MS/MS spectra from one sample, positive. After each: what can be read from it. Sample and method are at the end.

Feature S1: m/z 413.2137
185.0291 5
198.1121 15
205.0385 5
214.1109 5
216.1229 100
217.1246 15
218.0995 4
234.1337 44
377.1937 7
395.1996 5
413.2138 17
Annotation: Ion C16H33N2O10+, likely [M+H]+ of C16H32N2O10; structure open. Class: Organooxygen compounds. RT 0.2 min.
Assigned peaks: 185.0291 = C4H9O8+; 198.1121 = C10H16NO3+; 216.1229 = C10H18NO4+ loss of C6H15NO6; 234.1337 = C10H20NO5+ loss of C6H13NO5; 413.2138 = precursor
Chance of each structure for C16H32N2O10 [M+H]+: O=C(CNCCCCNCC(=O)C(O)C(O)C(O)CO)C(O)C(O)C(O)CO (in silico), p=0.06; OC1COC(O)(CNCCCCNCC2(O)OCC(O)C(O)C2O)C(O)C1O (in silico), p=0.05; something else, p=0.89

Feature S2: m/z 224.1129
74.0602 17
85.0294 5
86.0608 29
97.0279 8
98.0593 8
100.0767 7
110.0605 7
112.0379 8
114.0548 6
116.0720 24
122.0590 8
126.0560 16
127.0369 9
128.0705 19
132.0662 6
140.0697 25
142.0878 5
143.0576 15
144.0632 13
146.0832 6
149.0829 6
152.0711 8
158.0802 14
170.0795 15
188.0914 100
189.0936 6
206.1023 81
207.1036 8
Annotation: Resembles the [M+H]+ spectrum of a known compound (CC(NC(C=O)C(O)C(O)C(O)CO)C(O)O, m/z 254.1234); the precursor differs by -CH2O. Likely C8H17NO6, observed as [M+H]+. The formula is firmer than the structure. RT 0.3 min.
Assigned peaks: 74.0602 = C3H8NO+ loss of C5H10O5; 86.0608 = C4H8NO+ loss of C4H10O5; 97.0279 = C5H5O2+ loss of C3H13NO4; 98.0593 = C5H8NO+ loss of C3H10O5; 110.0605 = C6H8NO+ loss of C2H10O5; 122.0590 = C7H8NO+ loss of CH10O5; 128.0705 = C6H10NO2+ loss of C2H8O4; 132.0662 = C5H10NO3+ loss of C3H8O3; 140.0697 = C7H10NO2+ loss of CH8O4; 152.0711 = C8H10NO2+ loss of H8O4; 158.0802 = C7H12NO3+ loss of CH6O3; 188.0914 = C8H14NO4+ loss of 2 H2O; 206.1023 = C8H16NO5+ loss of H2O

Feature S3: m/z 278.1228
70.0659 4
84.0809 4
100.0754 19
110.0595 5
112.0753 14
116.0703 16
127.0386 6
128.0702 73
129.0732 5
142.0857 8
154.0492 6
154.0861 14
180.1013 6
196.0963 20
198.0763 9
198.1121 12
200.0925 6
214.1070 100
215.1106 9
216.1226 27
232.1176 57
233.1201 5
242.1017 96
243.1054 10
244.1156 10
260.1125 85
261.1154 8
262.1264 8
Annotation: Ion C11H20NO7+, likely [M+H]+ of C11H19NO7; structure open. Class: Carboxylic acids and derivatives. RT 0.3 min.
Assigned peaks: 70.0659 = C4H8N+; 84.0809 = C5H10N+ loss of C6H10O7; 100.0754 = C5H10NO+ loss of C6H10O6; 110.0595 = C6H8NO+ loss of C5H12O6; 112.0753 = C6H10NO+ loss of C5H10O6; 116.0703 = C5H10NO2+ loss of C6H10O5; 127.0386 = C6H7O3+ loss of C5H13NO4; 128.0702 = C6H10NO2+ loss of C5H10O5; 142.0857 = C7H12NO2+ loss of C4H8O5; 154.0861 = C8H12NO2+ loss of C3H8O5; 180.1013 = C10H14NO2+ loss of CH6O5; 196.0963 = C10H14NO3+ loss of CH6O4; 198.0763 = C9H12NO4+ loss of C2H8O3; 198.1121 = C10H16NO3+ loss of CH4O4; 214.1070 = C10H16NO4+ loss of CH2O2 + H2O; 216.1226 = C10H18NO4+ loss of CH2O3; 232.1176 = C10H18NO5+ loss of CH2O2; 242.1017 = C11H16NO5+ loss of 2 H2O; 260.1125 = C11H18NO6+ loss of H2O
Chance of each structure for C11H19NO7 [M+H]+: O=C(CN1CCCC1C(=O)O)C(O)C(O)C(O)CO, p=0.25; O=C(O)C1CCCN1CC1(O)OCC(O)C(O)C1O, p=0.12; N-(1-Deoxy-1-fructosyl)proline, O=C(O)C1CCCN1CC1(O)OC(CO)C(O)C1O, p=0.07; O=C(O)C1CCCN1C1C(O)OC(CO)C(O)C1O, p=0.05; something else, p=0.51

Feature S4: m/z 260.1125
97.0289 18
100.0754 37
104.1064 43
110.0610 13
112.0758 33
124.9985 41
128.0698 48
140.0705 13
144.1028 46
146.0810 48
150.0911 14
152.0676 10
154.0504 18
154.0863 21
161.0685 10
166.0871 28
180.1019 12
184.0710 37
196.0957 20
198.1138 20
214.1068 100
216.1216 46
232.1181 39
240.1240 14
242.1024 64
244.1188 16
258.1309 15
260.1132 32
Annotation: Precursor ion composition C11H18NO6+; no structure assigned. Possibly an in-source product of S3. RT 0.3 min.
Assigned peaks: 97.0289 = C5H5O2+ loss of C6H13NO4; 100.0754 = C5H10NO+ loss of C6H8O5; 104.1064 = C5H14NO+ loss of C6H4O5; 112.0758 = C6H10NO+ loss of C5H8O5; 128.0698 = C6H10NO2+ loss of C5H8O4; 140.0705 = C7H10NO2+ loss of C4H8O4; 146.0810 = C6H12NO3+ loss of C5H6O3; 150.0911 = C9H12NO+ loss of C2H6O5; 154.0504 = C7H8NO3+ loss of C4H10O3; 154.0863 = C8H12NO2+ loss of C3H6O4; 180.1019 = C10H14NO2+ loss of CH4O4; 196.0957 = C10H14NO3+ loss of CH2O2 + H2O; 214.1068 = C10H16NO4+ loss of CH2O2; 232.1181 = C10H18NO5+ loss of CO; 242.1024 = C11H16NO5+ loss of H2O; 260.1132 = precursor

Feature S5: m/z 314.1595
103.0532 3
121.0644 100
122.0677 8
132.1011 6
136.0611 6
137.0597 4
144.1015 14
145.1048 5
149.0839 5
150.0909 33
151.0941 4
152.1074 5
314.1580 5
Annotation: Ion C15H24NO6+, likely [M+H]+ of C15H23NO6; structure open. RT 0.3 min.
Assigned peaks: 121.0644 = C8H9O+ loss of C7H15NO5; 132.1011 = C6H14NO2+ loss of C9H10O4; 136.0611 = C4H10NO4+ loss of C11H14O2; 137.0597 = C8H9O2+ loss of C7H15NO4; 144.1015 = C7H14NO2+ loss of C8H10O4; 150.0909 = C9H12NO+ loss of C6H12O5; 152.1074 = C9H14NO+ loss of C6H10O5; 314.1580 = precursor
Chance of each structure for C15H23NO6 [M+H]+: CNCCc1ccc(OC2OC(CO)C(O)C(O)C2O)cc1 (in silico), p=0.19; something else, p=0.81

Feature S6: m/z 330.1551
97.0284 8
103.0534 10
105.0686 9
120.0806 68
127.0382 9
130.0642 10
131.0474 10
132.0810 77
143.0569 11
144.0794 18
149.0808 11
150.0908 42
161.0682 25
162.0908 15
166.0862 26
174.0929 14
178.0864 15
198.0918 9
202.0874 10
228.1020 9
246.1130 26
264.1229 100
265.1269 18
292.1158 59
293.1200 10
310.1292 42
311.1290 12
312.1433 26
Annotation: Ion C15H24NO7+, likely [M+H]+ of C15H23NO7; structure open. RT 0.4 min.
Assigned peaks: 97.0284 = C5H5O2+; 103.0534 = C8H7+; 120.0806 = C8H10N+; 127.0382 = C6H7O3+; 130.0642 = C9H8N+; 132.0810 = C9H10N+ loss of C6H14O7; 149.0808 = C6H13O4+ loss of C9H11NO3; 150.0908 = C9H12NO+ loss of C6H12O6; 162.0908 = C10H12NO+ loss of C5H12O6; 166.0862 = C9H12NO2+ loss of C6H12O5; 178.0864 = C10H12NO2+ loss of C5H12O5; 198.0918 = C13H12NO+ loss of C2H12O6; 228.1020 = C14H14NO2+ loss of CH10O5; 246.1130 = C14H16NO3+ loss of CH8O4; 264.1229 = C14H18NO4+ loss of CH6O3; 312.1433 = C15H22NO6+ loss of H2O
Chance of each structure for C15H23NO7 [M+H]+: 2-(2,3,4,5,6-pentahydroxyhexylamino)-3-phenylpropanoic acid, O=C(O)C(Cc1ccccc1)NCC(O)C(O)C(O)C(O)CO, p=0.45; O=C(O)C(Cc1ccccc1)NC(CO)C(O)C(O)C(O)CO (in silico), p=0.05; something else, p=0.50

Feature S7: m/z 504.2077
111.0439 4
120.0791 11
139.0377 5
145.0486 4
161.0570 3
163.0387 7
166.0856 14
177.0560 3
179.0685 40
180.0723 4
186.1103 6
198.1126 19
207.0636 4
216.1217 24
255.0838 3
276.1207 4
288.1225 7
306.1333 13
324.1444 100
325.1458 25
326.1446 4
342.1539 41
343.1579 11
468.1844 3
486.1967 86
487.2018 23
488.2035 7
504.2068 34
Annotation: Ion C22H34NO12+, likely [M+H]+ of C22H33NO12; structure open. RT 0.5 min.
Assigned peaks: 163.0387 = C9H7O3+; 166.0856 = C9H12NO2+; 198.1126 = C10H16NO3+; 216.1217 = C10H18NO4+; 306.1333 = C16H20NO5+ loss of C6H14O7; 324.1444 = C16H22NO6+ loss of C6H12O6; 342.1539 = C16H24NO7+ loss of C6H10O5; 486.1967 = C22H32NO11+ loss of H2O; 504.2068 = precursor

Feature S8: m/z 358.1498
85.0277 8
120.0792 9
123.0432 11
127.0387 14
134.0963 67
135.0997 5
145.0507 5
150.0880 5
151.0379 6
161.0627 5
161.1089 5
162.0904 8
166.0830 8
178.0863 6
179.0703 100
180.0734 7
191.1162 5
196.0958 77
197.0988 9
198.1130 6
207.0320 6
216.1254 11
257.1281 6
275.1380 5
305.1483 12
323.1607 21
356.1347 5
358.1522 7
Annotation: The ion is C16H24NO8+. RT 0.5 min.
Assigned peaks: 85.0277 = C4H5O2+; 123.0432 = C7H7O2+; 127.0387 = C6H7O3+; 151.0379 = C8H7O3+; 162.0904 = C10H12NO+ loss of C6H12O7; 178.0863 = C10H12NO2+ loss of C6H12O6; 179.0703 = C10H11O3+ loss of C6H13NO5; 196.0958 = C10H14NO3+ loss of C6H10O5; 198.1130 = C10H16NO3+ loss of C6H8O5; 358.1522 = precursor

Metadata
Source given for the study: food metagenome
Acquired on: maXis
Food category: food_source_plant
Material: Other_vegetables_spices_mix_NFS
Setting: solid material, frozen
Method: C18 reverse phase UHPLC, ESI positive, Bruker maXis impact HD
Extract: ethanol-water (19:1)
Project: GFOP - Food - Beverage - Data set 1
Keywords: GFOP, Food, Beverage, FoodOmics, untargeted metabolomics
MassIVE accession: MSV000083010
